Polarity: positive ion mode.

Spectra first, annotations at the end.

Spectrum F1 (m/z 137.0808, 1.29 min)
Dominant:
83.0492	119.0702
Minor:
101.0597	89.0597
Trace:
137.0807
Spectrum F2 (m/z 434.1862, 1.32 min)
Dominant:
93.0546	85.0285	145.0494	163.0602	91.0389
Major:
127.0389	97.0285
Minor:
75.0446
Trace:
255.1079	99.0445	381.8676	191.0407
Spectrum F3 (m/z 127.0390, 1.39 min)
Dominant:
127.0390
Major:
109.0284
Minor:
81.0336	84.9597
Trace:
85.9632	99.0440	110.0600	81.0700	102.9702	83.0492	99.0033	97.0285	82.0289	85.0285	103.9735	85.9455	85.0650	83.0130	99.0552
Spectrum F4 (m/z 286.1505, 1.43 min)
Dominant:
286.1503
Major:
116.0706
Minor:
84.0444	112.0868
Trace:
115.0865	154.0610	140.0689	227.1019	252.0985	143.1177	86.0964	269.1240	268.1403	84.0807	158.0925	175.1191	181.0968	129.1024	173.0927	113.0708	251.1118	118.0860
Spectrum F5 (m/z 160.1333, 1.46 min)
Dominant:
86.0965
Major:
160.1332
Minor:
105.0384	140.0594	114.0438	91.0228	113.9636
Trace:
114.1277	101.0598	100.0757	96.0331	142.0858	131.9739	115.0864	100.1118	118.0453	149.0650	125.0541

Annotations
F1 (137.0808): Likely formula C5H12O4 ([M+H]+, ion C5H13O4+). Likely class: Organooxygen compounds.
Chance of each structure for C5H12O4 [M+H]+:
- Pentaerythritol, OCC(CO)(CO)CO: 41%
- 2-Methylerythritol, CC(O)(CO)C(O)CO: 12%
- 2-Deoxy-erythro-pentitol, OCCC(O)C(O)CO: 7%
- 2-(hydroxymethyl)-2-methylpropane-1,1,3-triol, CC(CO)(CO)C(O)O: 6%
- 3-deoxyarabinitol, OCC(O)CC(O)CO: 5%
- not listed: 29%
Annotated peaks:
- 137.0807 precursor
- 119.0702 C5H11O3+
- 101.0597 C5H9O2+
- 89.0597 C4H9O2+
- 83.0492 C5H7O+
F2 (434.1862): Likely formula C15H28O13 ([M+NH4]+, ion C15H32NO13+). Likely class: Glycerolipids.
Chance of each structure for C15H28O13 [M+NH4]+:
- OCC(O)COC1OC(COC2OC(CO)C(O)C(O)C2O)C(O)C(O)C1O: 9%
- OCC1OC(OCC(O)COC2OC(CO)C(O)C(O)C2O)C(O)C(O)C1O: 5%
- 2-(D-glucopyranosyloxy)-3-hydroxypropyl D-galactopyranoside, OCC(COC1OC(CO)C(O)C(O)C1O)OC1OC(CO)C(O)C(O)C1O: 4%
- not listed: 82%
Annotated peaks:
- 255.1079 C9H19O8+
- 163.0602 C6H11O5+
- 145.0494 C6H9O4+
- 127.0389 C6H7O3+
- 99.0445 C5H7O2+
- 97.0285 C5H5O2+
- 93.0546 C3H9O3+
- 91.0389 C3H7O3+
- 85.0285 C4H5O2+
- 75.0446 C3H7O2+
F3 (127.0390): Ion formula C6H7O3+; adduct and structure open.
Annotated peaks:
- 127.0390 precursor
- 109.0284 C6H5O2+
- 99.0440 C5H7O2+
- 97.0285 C5H5O2+
- 83.0492 C5H7O+
- 81.0336 C5H5O+
F4 (286.1505): Likely formula C11H19N5O4 ([M+H]+, ion C11H20N5O4+).
Chance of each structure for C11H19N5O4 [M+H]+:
- NC(N)=NCCCC(NC(=O)C1CCC(=O)N1)C(=O)O: 17%
- not listed: 83%
Annotated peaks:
- 286.1503 precursor
- 269.1240 C11H17N4O4+
- 268.1403 C11H18N5O3+
- 227.1019 C10H15N2O4+
- 181.0968 C9H13N2O2+
- 175.1191 C6H15N4O2+
- 173.0927 C7H13N2O3+
- 158.0925 C6H12N3O2+
- 154.0610 C6H8N3O2+
- 143.1177 C7H15N2O+
- 140.0689 C5H8N4O+•
- 129.1024 C6H13N2O+
- 118.0860 C5H12NO2+
- 116.0706 C5H10NO2+
- 115.0865 C5H11N2O+
- 113.0708 C5H9N2O+
- 112.0868 C5H10N3+
- 86.0964 C5H12N+
- 84.0807 C5H10N+
- 84.0444 C4H6NO+
F5 (160.1333): Ion formula C8H18NO2+; adduct and structure open. Likely class: Carboxylic acids and derivatives.
Annotated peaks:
- 160.1332 precursor
- 114.1277 C7H16N+
- 101.0598 C5H9O2+
- 100.0757 C5H10NO+
- 86.0965 C5H12N+
